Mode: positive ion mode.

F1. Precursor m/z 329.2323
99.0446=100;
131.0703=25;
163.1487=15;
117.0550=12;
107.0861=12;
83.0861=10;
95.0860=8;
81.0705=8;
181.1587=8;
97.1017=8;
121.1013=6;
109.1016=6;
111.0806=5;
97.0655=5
The ion is C18H33O5+. Estimated probability 0.99. Elutes at 5.1 min.
Peak formulas, by exact mass: 181.1587: C12H21O+ loss of C6H12O4; 163.1487: C12H19+ loss of C6H14O5; 131.0703: C6H11O3+ loss of C12H22O2; 121.1013: C9H13+; 117.0550: C5H9O3+; 111.0806: C7H11O+; 109.1016: C8H13+; 107.0861: C8H11+; 99.0446: C5H7O2+; 97.1017: C7H13+; 97.0655: C6H9O+; 95.0860: C7H11+; 83.0861: C6H11+; 81.0705: C6H9+

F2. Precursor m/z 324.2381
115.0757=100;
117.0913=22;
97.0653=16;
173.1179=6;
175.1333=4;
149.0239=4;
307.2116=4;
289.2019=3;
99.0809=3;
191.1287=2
C15H34NO6+; most likely C15H30O6 as [M+NH4]+. No structure assigned. Estimated probability 0.99. Elutes at 5.2 min.
Peak formulas, by exact mass: 175.1333: C9H19O3+ loss of C6H15NO3; 173.1179: C9H17O3+ loss of C6H17NO3; 117.0913: C6H13O2+; 115.0757: C6H11O2+; 97.0653: C6H9O+

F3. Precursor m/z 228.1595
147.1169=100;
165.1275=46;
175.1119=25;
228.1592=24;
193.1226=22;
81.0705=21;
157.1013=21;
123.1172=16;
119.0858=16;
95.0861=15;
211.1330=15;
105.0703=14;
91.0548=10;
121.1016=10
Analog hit: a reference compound | NC(CCCCCC(=O)O)CCCCC(=O)O | [M+H]+ | delta -18.0106 | -H2O. That gives C12H22NO3+. Most simply water lost: an anhydro form, or an in-source dehydration ion of the same compound, position undetermined. The formula is firmer than the structure. Elutes at 5.2 min.
Peak formulas, by exact mass: 228.1592: precursor; 211.1330: C12H19O3+ loss of NH3; 193.1226: C12H17O2+ loss of H2O + NH3; 175.1119: C12H15O+ loss of 2 H2O + NH3; 165.1275: C11H17O+ loss of CH5NO2; 157.1013: C12H13+ loss of H9NO3; 147.1169: C11H15+ loss of CH7NO3; 123.1172: C9H15+ loss of C3H7NO3; 121.1016: C9H13+ loss of C3H9NO3; 119.0858: C9H11+ loss of C3H11NO3; 105.0703: C8H9+ loss of C4H13NO3; 95.0861: C7H11+ loss of C5H11NO3; 91.0548: C7H7+ loss of C5H15NO3; 81.0705: C6H9+ loss of C6H13NO3

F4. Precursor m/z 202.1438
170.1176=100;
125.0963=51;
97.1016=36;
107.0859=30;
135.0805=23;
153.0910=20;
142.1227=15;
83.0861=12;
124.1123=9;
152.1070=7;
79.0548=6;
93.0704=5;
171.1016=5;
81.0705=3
The ion is C10H20NO3+. Estimated probability 1.00. Elutes at 5.2 min.
Peak formulas, by exact mass: 171.1016: C9H15O3+ loss of CH5N; 170.1176: C9H16NO2+ loss of CH4O; 153.0910: C9H13O2+ loss of CH7NO; 152.1070: C9H14NO+ loss of CH6O2; 142.1227: C8H16NO+ loss of C2H4O2; 135.0805: C9H11O+ loss of CH9NO2; 125.0963: C8H13O+ loss of C2H7NO2; 124.1123: C8H14N+ loss of C2H6O3; 107.0859: C8H11+ loss of C2H9NO3; 97.1016: C7H13+ loss of C3H7NO3; 93.0704: C7H9+ loss of C3H11NO3; 83.0861: C6H11+ loss of C4H9NO3; 79.0548: C6H7+ loss of C4H13NO3

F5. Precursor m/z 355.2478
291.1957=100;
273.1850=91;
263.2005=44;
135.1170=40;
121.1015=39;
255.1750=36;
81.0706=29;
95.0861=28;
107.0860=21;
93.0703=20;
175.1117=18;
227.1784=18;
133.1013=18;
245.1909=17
C20H35O5+; most likely C20H34O5 as [M+H]+. No structure assigned. Estimated probability 0.97. Elutes at 5.2 min.
Peak formulas, by exact mass: 291.1957: C18H27O3+ loss of C2H8O2; 273.1850: C18H25O2+ loss of C2H10O3; 263.2005: C17H27O2+ loss of C3H8O3; 255.1750: C18H23O+ loss of C2H12O4; 245.1909: C17H25O+ loss of C3H10O4; 175.1117: C12H15O+ loss of C8H20O4; 135.1170: C10H15+; 133.1013: C10H13+; 121.1015: C9H13+; 107.0860: C8H11+; 95.0861: C7H11+; 93.0703: C7H9+; 81.0706: C6H9+

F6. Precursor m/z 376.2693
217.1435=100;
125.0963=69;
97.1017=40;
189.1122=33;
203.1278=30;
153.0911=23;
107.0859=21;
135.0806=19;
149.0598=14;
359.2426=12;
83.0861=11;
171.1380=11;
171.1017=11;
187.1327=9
C19H38NO6+; most likely C19H34O6 as [M+NH4]+. No structure assigned. Estimated probability 0.96. Elutes at 5.2 min.
Ranked candidates for C19H34O6 [M+NH4]+: CCOC(=O)CCCCCCCC(=O)OCCCCCCCC(=O)O (in silico) 0.17; CCOC(=O)CCCCCCCOC(=O)CCCCCCCC(=O)O (in silico) 0.03; none of these 0.80
Peak formulas, by exact mass: 359.2426: C19H35O6+ loss of NH3; 217.1435: C11H21O4+ loss of C8H17NO2; 203.1278: C10H19O4+ loss of C9H19NO2; 189.1122: C9H17O4+ loss of C10H21NO2; 187.1327: C10H19O3+ loss of C9H19NO3; 171.1380: C10H19O2+; 171.1017: C9H15O3+; 153.0911: C9H13O2+; 149.0598: C9H9O2+; 135.0806: C9H11O+; 125.0963: C8H13O+; 107.0859: C8H11+; 97.1017: C7H13+; 83.0861: C6H11+

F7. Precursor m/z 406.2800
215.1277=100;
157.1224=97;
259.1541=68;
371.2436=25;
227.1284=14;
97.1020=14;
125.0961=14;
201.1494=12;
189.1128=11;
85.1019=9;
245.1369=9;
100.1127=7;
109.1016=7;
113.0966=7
C20H40NO7+; most likely C20H36O7 as [M+NH4]+. No structure assigned. Estimated probability 0.98. Elutes at 5.2 min.
Peak formulas, by exact mass: 371.2436: C20H35O6+ loss of H2O + NH3; 259.1541: C13H23O5+ loss of C7H17NO2; 215.1277: C11H19O4+ loss of C9H21NO3; 201.1494: C11H21O3+; 189.1128: C9H17O4+; 157.1224: C9H17O2+; 125.0961: C8H13O+; 113.0966: C7H13O+; 109.1016: C8H13+; 97.1020: C7H13+; 85.1019: C6H13+

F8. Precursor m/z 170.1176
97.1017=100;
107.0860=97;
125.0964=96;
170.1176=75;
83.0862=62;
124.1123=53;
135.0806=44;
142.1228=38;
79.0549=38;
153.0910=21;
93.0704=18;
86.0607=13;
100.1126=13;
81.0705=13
The ion is C9H16NO2+. Possibly formed in the source. Estimated probability 1.00. Elutes at 5.3 min.
Peak formulas, by exact mass: 170.1176: precursor; 153.0910: C9H13O2+ loss of NH3; 142.1228: C8H16NO+ loss of CO; 135.0806: C9H11O+ loss of H2O + NH3; 125.0964: C8H13O+ loss of CH3NO; 124.1123: C8H14N+ loss of CH2O2; 107.0860: C8H11+ loss of CH5NO2; 100.1126: C6H14N+ loss of C3H2O2; 97.1017: C7H13+ loss of C2H3NO2; 93.0704: C7H9+ loss of C2H7NO2; 86.0607: C4H8NO+ loss of C5H8O; 83.0862: C6H11+ loss of C3H5NO2; 81.0705: C6H9+ loss of C3H7NO2; 79.0549: C6H7+ loss of C3H9NO2

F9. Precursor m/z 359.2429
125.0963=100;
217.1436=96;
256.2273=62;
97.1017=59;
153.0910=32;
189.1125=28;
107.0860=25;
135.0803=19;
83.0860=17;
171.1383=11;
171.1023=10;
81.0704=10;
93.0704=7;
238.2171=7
C19H35O6+; most likely C19H34O6 as [M+H]+. No structure assigned. Estimated probability 0.95. Elutes at 5.3 min.
Ranked candidates for C19H34O6 [M+H]+: CCOC(=O)CCCCCCCC(=O)OCCCCCCCC(=O)O (in silico) 0.15; CCOC(=O)CCCCCCCOC(=O)CCCCCCCC(=O)O (in silico) 0.04; none of these 0.81
Peak formulas, by exact mass: 217.1436: C11H21O4+ loss of C8H14O2; 189.1125: C9H17O4+ loss of C10H18O2; 171.1383: C10H19O2+ loss of C9H16O4; 171.1023: C9H15O3+ loss of C10H20O3; 153.0910: C9H13O2+; 135.0803: C9H11O+; 125.0963: C8H13O+; 107.0860: C8H11+; 97.1017: C7H13+; 93.0704: C7H9+; 83.0860: C6H11+; 81.0704: C6H9+

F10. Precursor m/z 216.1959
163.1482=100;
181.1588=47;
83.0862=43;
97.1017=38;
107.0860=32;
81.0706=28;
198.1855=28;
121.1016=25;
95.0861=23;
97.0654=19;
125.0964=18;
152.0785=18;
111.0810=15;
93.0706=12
The ion is C12H26NO2+. Estimated probability 1.00. Elutes at 5.3 min.
Peak formulas, by exact mass: 198.1855: C12H24NO+ loss of H2O; 181.1588: C12H21O+ loss of H2O + NH3; 163.1482: C12H19+ loss of 2 H2O + NH3; 121.1016: C9H13+ loss of C3H13NO2; 111.0810: C7H11O+ loss of C5H15NO; 107.0860: C8H11+ loss of C4H15NO2; 97.1017: C7H13+ loss of C5H13NO2; 97.0654: C6H9O+ loss of C6H17NO; 95.0861: C7H11+ loss of C5H15NO2; 93.0706: C7H9+ loss of C5H17NO2; 83.0862: C6H11+ loss of C6H15NO2; 81.0706: C6H9+ loss of C6H17NO2

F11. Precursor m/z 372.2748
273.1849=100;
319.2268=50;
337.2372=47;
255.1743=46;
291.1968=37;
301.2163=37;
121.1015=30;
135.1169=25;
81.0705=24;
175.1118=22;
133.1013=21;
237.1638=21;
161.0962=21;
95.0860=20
C20H38NO5+; most likely C20H34O5 as [M+NH4]+. No structure assigned. Estimated probability 0.98. Elutes at 5.4 min.
Peak formulas, by exact mass: 337.2372: C20H33O4+ loss of H2O + NH3; 319.2268: C20H31O3+ loss of 2 H2O + NH3; 301.2163: C20H29O2+ loss of H9NO3; 291.1968: C18H27O3+ loss of C2H11NO2; 273.1849: C18H25O2+ loss of C2H13NO3; 255.1743: C18H23O+ loss of C2H15NO4; 175.1118: C12H15O+ loss of C8H23NO4; 161.0962: C11H13O+; 135.1169: C10H15+; 133.1013: C10H13+; 121.1015: C9H13+; 95.0860: C7H11+; 81.0705: C6H9+

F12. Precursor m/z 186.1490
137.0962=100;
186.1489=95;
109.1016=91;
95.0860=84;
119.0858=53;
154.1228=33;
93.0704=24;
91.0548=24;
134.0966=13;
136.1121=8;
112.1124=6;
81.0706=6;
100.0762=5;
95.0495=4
The ion is C10H20NO2+. Estimated probability 1.00. Elutes at 5.4 min.
Peak formulas, by exact mass: 186.1489: precursor; 154.1228: C9H16NO+ loss of CH4O; 137.0962: C9H13O+ loss of CH7NO; 136.1121: C9H14N+ loss of CH6O2; 134.0966: C9H12N+ loss of CH8O2; 119.0858: C9H11+ loss of CH9NO2; 112.1124: C7H14N+ loss of C3H6O2; 109.1016: C8H13+ loss of C2H7NO2; 100.0762: C5H10NO+ loss of C5H10O; 95.0860: C7H11+ loss of C3H9NO2; 95.0495: C6H7O+ loss of C4H13NO; 93.0704: C7H9+ loss of C3H11NO2; 91.0548: C7H7+ loss of C3H13NO2; 81.0706: C6H9+ loss of C4H11NO2

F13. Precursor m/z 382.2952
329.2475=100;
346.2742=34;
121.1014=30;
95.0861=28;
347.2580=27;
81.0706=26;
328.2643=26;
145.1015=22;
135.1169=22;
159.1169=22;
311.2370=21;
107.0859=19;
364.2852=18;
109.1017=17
The ion is C22H40NO4+. Estimated probability 0.96. Elutes at 5.4 min.
Peak formulas, by exact mass: 364.2852: C22H38NO3+ loss of H2O; 347.2580: C22H35O3+ loss of H2O + NH3; 346.2742: C22H36NO2+ loss of 2 H2O; 329.2475: C22H33O2+ loss of 2 H2O + NH3; 328.2643: C22H34NO+ loss of 3 H2O; 311.2370: C22H31O+ loss of H9NO3; 159.1169: C12H15+; 145.1015: C11H13+; 135.1169: C10H15+; 121.1014: C9H13+; 109.1017: C8H13+; 107.0859: C8H11+; 95.0861: C7H11+; 81.0706: C6H9+

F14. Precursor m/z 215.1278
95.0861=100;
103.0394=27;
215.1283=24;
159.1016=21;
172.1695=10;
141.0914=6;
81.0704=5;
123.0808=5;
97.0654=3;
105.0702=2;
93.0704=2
The ion is C11H19O4+. Estimated probability 1.00. Elutes at 5.4 min.
Peak formulas, by exact mass: 215.1283: precursor; 159.1016: C8H15O3+ loss of C3H4O; 141.0914: C8H13O2+ loss of C3H6O2; 123.0808: C8H11O+ loss of C3H8O3; 103.0394: C4H7O3+ loss of C7H12O; 95.0861: C7H11+ loss of C4H8O4; 81.0704: C6H9+ loss of C5H10O4

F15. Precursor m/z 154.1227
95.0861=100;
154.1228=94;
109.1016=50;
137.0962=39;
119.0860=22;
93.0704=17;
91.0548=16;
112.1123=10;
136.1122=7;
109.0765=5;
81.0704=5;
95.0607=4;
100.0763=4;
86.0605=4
The ion is C9H16NO+. Estimated probability 1.00. Possibly an in-source product of F12. Elutes at 5.5 min.
Peak formulas, by exact mass: 154.1228: precursor; 137.0962: C9H13O+ loss of NH3; 136.1122: C9H14N+ loss of H2O; 119.0860: C9H11+ loss of H2O + NH3; 112.1123: C7H14N+ loss of C2H2O; 109.1016: C8H13+ loss of CH3NO; 95.0861: C7H11+ loss of C2H5NO; 93.0704: C7H9+ loss of C2H7NO; 91.0548: C7H7+ loss of C2H9NO; 81.0704: C6H9+ loss of C3H7NO

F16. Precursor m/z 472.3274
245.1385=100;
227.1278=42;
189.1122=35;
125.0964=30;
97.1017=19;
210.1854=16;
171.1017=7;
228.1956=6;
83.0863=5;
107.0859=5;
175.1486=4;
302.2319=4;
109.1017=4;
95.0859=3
Best ion formula, uncertain: C25H46NO7+. Estimated probability 0.53. Elutes at 5.5 min.
Peak formulas, by exact mass: 245.1385: C12H21O5+; 228.1956: C13H26NO2+; 227.1278: C12H19O4+; 210.1854: C13H24NO+; 189.1122: C9H17O4+; 175.1486: C13H19+; 171.1017: C9H15O3+; 125.0964: C8H13O+; 107.0859: C8H11+; 97.1017: C7H13+; 83.0863: C6H11+

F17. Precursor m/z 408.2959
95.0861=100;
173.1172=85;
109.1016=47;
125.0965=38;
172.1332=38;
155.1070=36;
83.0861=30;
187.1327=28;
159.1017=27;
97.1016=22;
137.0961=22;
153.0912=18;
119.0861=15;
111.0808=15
The ion is C20H42NO7+. This ion alone may not settle the call. Estimated probability 0.92. Elutes at 5.6 min.
Peak formulas, by exact mass: 187.1327: C10H19O3+; 173.1172: C9H17O3+; 172.1332: C9H18NO2+; 159.1017: C8H15O3+; 155.1070: C9H15O2+; 153.0912: C9H13O2+; 137.0961: C9H13O+; 125.0965: C8H13O+; 119.0861: C9H11+; 111.0808: C7H11O+; 109.1016: C8H13+; 97.1016: C7H13+; 95.0861: C7H11+; 83.0861: C6H11+

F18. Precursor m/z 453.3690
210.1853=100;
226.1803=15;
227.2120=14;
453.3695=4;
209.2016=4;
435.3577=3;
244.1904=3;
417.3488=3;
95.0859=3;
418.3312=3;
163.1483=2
Best ion formula, uncertain: C26H49N2O4+. Estimated probability 0.85. Elutes at 5.6 min.
Peak formulas, by exact mass: 453.3695: precursor; 227.2120: C13H27N2O+; 226.1803: C13H24NO2+; 210.1853: C13H24NO+

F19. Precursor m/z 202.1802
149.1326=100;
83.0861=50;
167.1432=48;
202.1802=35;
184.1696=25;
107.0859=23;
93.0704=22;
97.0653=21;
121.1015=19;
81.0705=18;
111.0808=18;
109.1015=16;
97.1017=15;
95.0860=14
The ion is C11H24NO2+. Estimated probability 1.00. Elutes at 5.6 min.
Peak formulas, by exact mass: 202.1802: precursor; 184.1696: C11H22NO+ loss of H2O; 167.1432: C11H19O+ loss of H2O + NH3; 149.1326: C11H17+ loss of 2 H2O + NH3; 121.1015: C9H13+ loss of C2H11NO2; 111.0808: C7H11O+ loss of C4H13NO; 109.1015: C8H13+ loss of C3H11NO2; 107.0859: C8H11+ loss of C3H13NO2; 97.1017: C7H13+ loss of C4H11NO2; 97.0653: C6H9O+ loss of C5H15NO; 95.0860: C7H11+ loss of C4H13NO2; 93.0704: C7H9+ loss of C4H15NO2; 83.0861: C6H11+ loss of C5H13NO2; 81.0705: C6H9+ loss of C5H15NO2

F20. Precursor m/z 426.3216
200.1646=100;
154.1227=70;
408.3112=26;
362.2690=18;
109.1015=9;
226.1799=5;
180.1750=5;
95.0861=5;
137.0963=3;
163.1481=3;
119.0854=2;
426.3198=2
C24H44NO5+; most likely C24H43NO5 as [M+H]+. No structure assigned. Estimated probability 0.90. Elutes at 5.7 min.
Peak formulas, by exact mass: 426.3198: precursor; 408.3112: C24H42NO4+ loss of H2O; 362.2690: C22H36NO3+ loss of C2H8O2; 226.1799: C13H24NO2+; 200.1646: C11H22NO2+; 180.1750: C12H22N+; 154.1227: C9H16NO+; 109.1015: C8H13+; 95.0861: C7H11+

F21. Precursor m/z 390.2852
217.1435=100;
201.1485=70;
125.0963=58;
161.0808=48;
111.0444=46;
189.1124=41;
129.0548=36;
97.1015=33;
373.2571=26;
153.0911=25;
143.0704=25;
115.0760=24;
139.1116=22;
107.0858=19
Best ion formula, uncertain: C20H40NO6+. Estimated probability 0.84. Elutes at 5.7 min.
Peak formulas, by exact mass: 217.1435: C11H21O4+ loss of C9H19NO2; 201.1485: C11H21O3+ loss of C9H19NO3; 189.1124: C9H17O4+; 161.0808: C7H13O4+; 153.0911: C9H13O2+; 143.0704: C7H11O3+; 139.1116: C9H15O+; 129.0548: C6H9O3+; 125.0963: C8H13O+; 115.0760: C6H11O2+; 111.0444: C6H7O2+; 107.0858: C8H11+; 97.1015: C7H13+

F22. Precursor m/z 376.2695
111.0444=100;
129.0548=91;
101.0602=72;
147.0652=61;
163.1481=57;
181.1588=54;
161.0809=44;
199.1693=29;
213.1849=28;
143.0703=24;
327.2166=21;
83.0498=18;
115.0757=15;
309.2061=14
The ion is C19H38NO6+. Likely class: Fatty Acyls. Estimated probability 1.00. Elutes at 5.7 min.
Peak formulas, by exact mass: 327.2166: C18H31O5+ loss of CH7NO; 309.2061: C18H29O4+ loss of CH9NO2; 213.1849: C13H25O2+ loss of C6H13NO4; 199.1693: C12H23O2+ loss of C7H15NO4; 181.1588: C12H21O+ loss of C7H17NO5; 163.1481: C12H19+; 161.0809: C7H13O4+; 147.0652: C6H11O4+; 143.0703: C7H11O3+; 129.0548: C6H9O3+; 115.0757: C6H11O2+; 111.0444: C6H7O2+; 101.0602: C5H9O2+; 83.0498: C5H7O+

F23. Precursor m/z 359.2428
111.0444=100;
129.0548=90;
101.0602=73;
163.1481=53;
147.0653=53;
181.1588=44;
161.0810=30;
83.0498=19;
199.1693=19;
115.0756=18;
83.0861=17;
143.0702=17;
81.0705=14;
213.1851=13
C19H35O6+; most likely C19H34O6 as [M+H]+. No structure assigned. Estimated probability 0.97. Elutes at 5.7 min.
Peak formulas, by exact mass: 213.1851: C13H25O2+ loss of C6H10O4; 199.1693: C12H23O2+ loss of C7H12O4; 181.1588: C12H21O+ loss of C7H14O5; 163.1481: C12H19+ loss of C7H16O6; 161.0810: C7H13O4+ loss of C12H22O2; 147.0653: C6H11O4+; 143.0702: C7H11O3+; 129.0548: C6H9O3+; 115.0756: C6H11O2+; 111.0444: C6H7O2+; 101.0602: C5H9O2+; 83.0861: C6H11+; 83.0498: C5H7O+; 81.0705: C6H9+

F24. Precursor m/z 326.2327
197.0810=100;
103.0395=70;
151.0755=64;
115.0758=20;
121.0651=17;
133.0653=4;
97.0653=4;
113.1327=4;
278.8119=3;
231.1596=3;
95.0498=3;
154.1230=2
C18H32NO4+; most likely C18H28O4 as [M+NH4]+. No structure assigned. Estimated probability 0.92. Elutes at 5.7 min.
Ranked candidates for C18H28O4 [M+NH4]+: CC(C)(C)CC(C)(C)c1ccc(OCCOCC(=O)O)cc1 0.48; 2-[2-[4-(2-methylheptan-2-yl)phenoxy]ethoxy]acetic acid, CCCCCC(C)(C)c1ccc(OCCOCC(=O)O)cc1 0.03; none of these 0.49
Peak formulas, by exact mass: 197.0810: C10H13O4+ loss of C8H19N; 151.0755: C9H11O2+ loss of C9H21NO2; 133.0653: C9H9O+ loss of C9H23NO3; 121.0651: C8H9O+; 115.0758: C6H11O2+; 103.0395: C4H7O3+

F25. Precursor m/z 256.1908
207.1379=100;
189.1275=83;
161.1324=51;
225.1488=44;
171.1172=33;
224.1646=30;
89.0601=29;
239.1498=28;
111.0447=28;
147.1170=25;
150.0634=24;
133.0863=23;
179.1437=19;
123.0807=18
The ion is C14H26NO3+. Estimated probability 0.96. Elutes at 5.8 min.
Peak formulas, by exact mass: 225.1488: C13H21O3+ loss of CH5N; 224.1646: C13H22NO2+ loss of CH4O; 207.1379: C13H19O2+ loss of CH7NO; 189.1275: C13H17O+ loss of CH9NO2; 179.1437: C12H19O+ loss of C2H7NO2; 171.1172: C13H15+ loss of CH11NO3; 161.1324: C12H17+ loss of C2H9NO3; 147.1170: C11H15+ loss of C3H11NO3; 123.0807: C8H11O+ loss of C6H15NO2; 111.0447: C6H7O2+ loss of C8H19NO

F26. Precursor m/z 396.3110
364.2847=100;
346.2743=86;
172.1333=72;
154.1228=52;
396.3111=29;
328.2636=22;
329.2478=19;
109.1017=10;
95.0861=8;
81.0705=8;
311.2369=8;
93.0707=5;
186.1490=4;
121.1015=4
The ion is C23H42NO4+. Estimated probability 0.99. Elutes at 5.8 min.
Peak formulas, by exact mass: 396.3111: precursor; 364.2847: C22H38NO3+ loss of CH4O; 346.2743: C22H36NO2+ loss of CH6O2; 329.2478: C22H33O2+ loss of CH9NO2; 328.2636: C22H34NO+ loss of CH8O3; 311.2369: C22H31O+ loss of CH11NO3; 186.1490: C10H20NO2+; 172.1333: C9H18NO2+; 154.1228: C9H16NO+; 121.1015: C9H13+; 109.1017: C8H13+; 95.0861: C7H11+; 93.0707: C7H9+; 81.0705: C6H9+

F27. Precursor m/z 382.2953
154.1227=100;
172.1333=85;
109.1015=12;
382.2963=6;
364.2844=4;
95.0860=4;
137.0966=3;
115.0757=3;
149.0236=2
The ion is C22H40NO4+. Estimated probability 0.99. Elutes at 5.8 min.
Peak formulas, by exact mass: 382.2963: precursor; 364.2844: C22H38NO3+ loss of H2O; 172.1333: C9H18NO2+; 154.1227: C9H16NO+; 109.1015: C8H13+

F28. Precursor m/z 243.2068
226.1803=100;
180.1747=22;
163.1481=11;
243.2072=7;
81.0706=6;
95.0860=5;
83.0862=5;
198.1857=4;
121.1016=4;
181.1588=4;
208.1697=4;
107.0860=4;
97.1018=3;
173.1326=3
C13H27N2O2+; most likely C13H26N2O2 as [M+H]+. No structure assigned. Estimated probability 0.90. Elutes at 5.9 min.
Ranked candidates for C13H26N2O2 [M+H]+: tridecanediamide, NC(=O)CCCCCCCCCCCC(N)=O 0.39; none of these 0.61
Peak formulas, by exact mass: 243.2072: precursor; 226.1803: C13H24NO2+ loss of NH3; 198.1857: C12H24NO+ loss of CH3NO; 180.1747: C12H22N+ loss of CH5NO2; 163.1481: C12H19+ loss of CH8N2O2; 121.1016: C9H13+ loss of C4H14N2O2; 95.0860: C7H11+ loss of C6H16N2O2; 83.0862: C6H11+ loss of C7H16N2O2; 81.0706: C6H9+ loss of C7H18N2O2

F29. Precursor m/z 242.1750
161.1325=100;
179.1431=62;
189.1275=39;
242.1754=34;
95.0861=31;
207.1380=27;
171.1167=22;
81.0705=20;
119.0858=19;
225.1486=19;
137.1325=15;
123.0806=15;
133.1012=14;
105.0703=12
The ion is C13H24NO3+. Estimated probability 0.99. Elutes at 6.1 min.
Peak formulas, by exact mass: 242.1754: precursor; 225.1486: C13H21O3+ loss of NH3; 207.1380: C13H19O2+ loss of H2O + NH3; 189.1275: C13H17O+ loss of 2 H2O + NH3; 179.1431: C12H19O+ loss of CH5NO2; 171.1167: C13H15+ loss of H9NO3; 161.1325: C12H17+ loss of CH7NO3; 137.1325: C10H17+ loss of C3H7NO3; 133.1012: C10H13+ loss of C3H11NO3; 123.0806: C8H11O+ loss of C5H13NO2; 119.0858: C9H11+ loss of C4H13NO3; 105.0703: C8H9+ loss of C5H15NO3; 95.0861: C7H11+ loss of C6H13NO3; 81.0705: C6H9+ loss of C7H15NO3

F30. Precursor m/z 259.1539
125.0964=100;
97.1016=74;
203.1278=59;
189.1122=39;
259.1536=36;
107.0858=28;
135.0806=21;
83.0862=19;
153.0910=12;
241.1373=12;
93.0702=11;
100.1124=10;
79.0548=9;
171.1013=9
The ion is C13H23O5+. Possibly formed in the source. Estimated probability 1.00. Elutes at 6.1 min.
Peak formulas, by exact mass: 259.1536: precursor; 203.1278: C10H19O4+ loss of C3H4O; 189.1122: C9H17O4+ loss of C4H6O; 171.1013: C9H15O3+ loss of C4H8O2; 153.0910: C9H13O2+ loss of C4H10O3; 135.0806: C9H11O+ loss of C4H12O4; 125.0964: C8H13O+ loss of C5H10O4; 107.0858: C8H11+ loss of C5H12O5; 97.1016: C7H13+ loss of C6H10O5; 93.0702: C7H9+ loss of C6H14O5; 83.0862: C6H11+ loss of C7H12O5; 79.0548: C6H7+ loss of C7H16O5

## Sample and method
MS platform: Q Exactive
Study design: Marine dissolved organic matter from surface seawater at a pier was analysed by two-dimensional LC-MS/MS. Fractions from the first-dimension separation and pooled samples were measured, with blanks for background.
Method: basic mobile phase
Run type: blank
Study: 2D-DOM I
Tags: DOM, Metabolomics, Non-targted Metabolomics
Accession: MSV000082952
